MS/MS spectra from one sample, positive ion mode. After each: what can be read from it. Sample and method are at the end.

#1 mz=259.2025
100.0763/110 C5H10NO+; 156.1385/999 C9H18NO+; 171.1169/41; 199.1114/52; 241.1221/44; 241.1599/45; 259.2037/104 C13H27N2O3+ precursor
Best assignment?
Likely formula C13H26N2O3 ([M+H]+, ion C13H27N2O3+). Class: Carboxylic acids and derivatives. Eluted at 305 s.

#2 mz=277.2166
79.0550/468 C6H7+; 93.0705/771 C7H9+; 105.0704/987 C8H9+; 107.0861/928 C8H11+; 121.1016/537 C9H13+; 131.0858/999 C10H11+; 149.0236/851; 149.0963/556 C10H13O+; 163.1118/460 C11H15O+; 277.2169/914 C18H29O2+ precursor
Which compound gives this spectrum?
The ion is C18H29O2+. Eluted at 306 s.

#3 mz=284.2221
81.0706/79 C6H9+; 83.0863/111 C6H11+; 100.1127/383 C6H14N+; 107.0862/90 C8H11+; 124.1126/180 C8H14N+; 125.0965/73 C8H13O+; 152.1071/459 C9H14NO+; 170.1177/999 C9H16NO2+; 252.1961/399 C15H26NO2+ loss of CH4O; 284.2203/315 C16H30NO3+ precursor
What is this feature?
Likely formula C16H29NO3 ([M+H]+, ion C16H30NO3+). Class: Fatty Acyls. Eluted at 307 s.

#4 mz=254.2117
84.0815/67 C5H10N+; 86.0971/475 C5H12N+; 112.0762/163 C6H10NO+; 222.1856/90 C14H24NO+ loss of CH4O; 254.2118/999 C15H28NO2+ precursor
What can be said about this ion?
The ion is C15H28NO2+. Class: Piperidines. Eluted at 309 s.

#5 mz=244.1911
100.0399/104 C4H6NO2+; 115.0393/100 C5H7O3+; 130.1593/115 C8H20N+; 156.1022/199 C8H14NO2+ loss of C5H12O; 212.1648/999 C12H22NO2+ loss of CH4O; 244.1926/56 C13H26NO3+ precursor
Annotation?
Likely formula C13H25NO3 ([M+H]+, ion C13H26NO3+). Class: Fatty Acyls. Eluted at 309 s.
Candidates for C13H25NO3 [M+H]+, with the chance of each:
  methyl 4-[bis(2-methylpropyl)amino]-4-oxobutanoate, COC(=O)CCC(=O)N(CC(C)C)CC(C)C (24%)
  CCCCN(CCCC)C(=O)CCC(=O)OC (in silico) (15%)
  not listed (61%)

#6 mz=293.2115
81.0706/286 C6H9+; 93.0704/309 C7H9+; 95.0498/884 C6H7O+; 119.0859/278 C9H11+; 137.0963/999 C9H13O+; 149.0965/295 C10H13O+; 163.1120/395 C11H15O+; 223.1333/326 C13H19O3+ loss of C5H10; 275.2012/446 C18H27O2+ loss of H2O; 293.2120/982 C18H29O3+ precursor
Annotation?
The ion is C18H29O3+. Eluted at 310 s.

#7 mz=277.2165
79.0550/442 C6H7+; 81.0705/405 C6H9+; 93.0705/778 C7H9+; 95.0861/356 C7H11+; 105.0704/803 C8H9+; 107.0860/795 C8H11+; 121.1017/648 C9H13+; 131.0858/810 C10H11+; 149.0962/443 C10H13O+; 277.2171/999 C18H29O2+ precursor
What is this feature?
The ion is C18H29O2+. Eluted at 312 s.

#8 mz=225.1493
81.0706/228 C6H9+; 95.0862/429 C7H11+; 100.1126/414; 109.0653/568 C7H9O+; 109.1016/692 C8H13+; 123.0808/460 C8H11O+; 137.0963/460 C9H13O+ loss of C4H8O2; 151.0756/541 C9H11O2+ loss of C4H10O; 151.1119/318 C10H15O+ loss of C3H6O2; 193.1226/999 C12H17O2+ loss of CH4O
What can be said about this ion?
Likely formula C13H20O3 ([M+H]+, ion C13H21O3+). Eluted at 315 s.

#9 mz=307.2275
105.0704/99 C8H9+; 107.0860/115 C8H11+; 119.0860/98 C9H11+; 121.0652/104 C8H9O+; 135.0807/86 C9H11O+; 163.1120/111 C11H15O+; 165.1277/102 C11H17O+; 177.1277/255 C12H17O+; 261.2216/283 C18H29O+ loss of CH2O2; 289.2164/999 C19H29O2+ loss of H2O
Identity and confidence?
The ion is C19H31O3+. Eluted at 316 s.

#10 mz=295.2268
79.0549/364 C6H7+; 81.0706/490 C6H9+; 93.0705/426 C7H9+; 95.0861/422 C7H11+; 107.0861/719 C8H11+; 121.1016/371 C9H13+; 131.0859/389 C10H11+; 149.0966/317 C10H13O+; 151.1119/345 C10H15O+; 277.2163/999 C18H29O2+ loss of H2O
Identity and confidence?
The ion is C18H31O3+. Eluted at 316 s.

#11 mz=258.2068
85.0291/52 C4H5O2+; 101.0603/87 C5H9O2+; 129.0549/61 C6H9O3+; 130.1593/180 C8H20N+; 140.1153/41; 142.1225/63 C8H16NO+; 198.1854/569 C12H24NO+ loss of C2H4O2; 226.1803/999 C13H24NO2+ loss of CH4O; 258.2070/93 C14H28NO3+ precursor
What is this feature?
Likely formula C14H27NO3 ([M+H]+, ion C14H28NO3+). Class: Fatty Acyls. Eluted at 317 s.
Candidates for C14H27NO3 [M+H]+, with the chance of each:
  CCCCN(CCCC)C(=O)CCCC(=O)OC (in silico) (19%)
  not listed (81%)

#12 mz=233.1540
91.0549/320 C7H7+; 99.0446/573 C5H7O2+; 105.0704/934 C8H9+; 109.0653/306 C7H9O+; 145.1015/308 C11H13+ loss of C4H8O2; 157.1014/888 C12H13+ loss of C3H8O2; 173.1327/405 C13H17+ loss of C2H4O2; 175.1119/777 C12H15O+ loss of C3H6O; 215.1434/682 C15H19O+ loss of H2O; 233.1538/999 C15H21O2+ precursor
What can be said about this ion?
The ion is C15H21O2+. Eluted at 317 s.

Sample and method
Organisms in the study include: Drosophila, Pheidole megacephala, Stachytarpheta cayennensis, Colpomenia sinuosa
Instrument: Q Exactive
Method: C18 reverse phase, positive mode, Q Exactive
Material: seawater dissolved organic matter
Extract: methanol (100%)
Latitude and longitude as deposited: 21.64 N, 158.07 W
Study: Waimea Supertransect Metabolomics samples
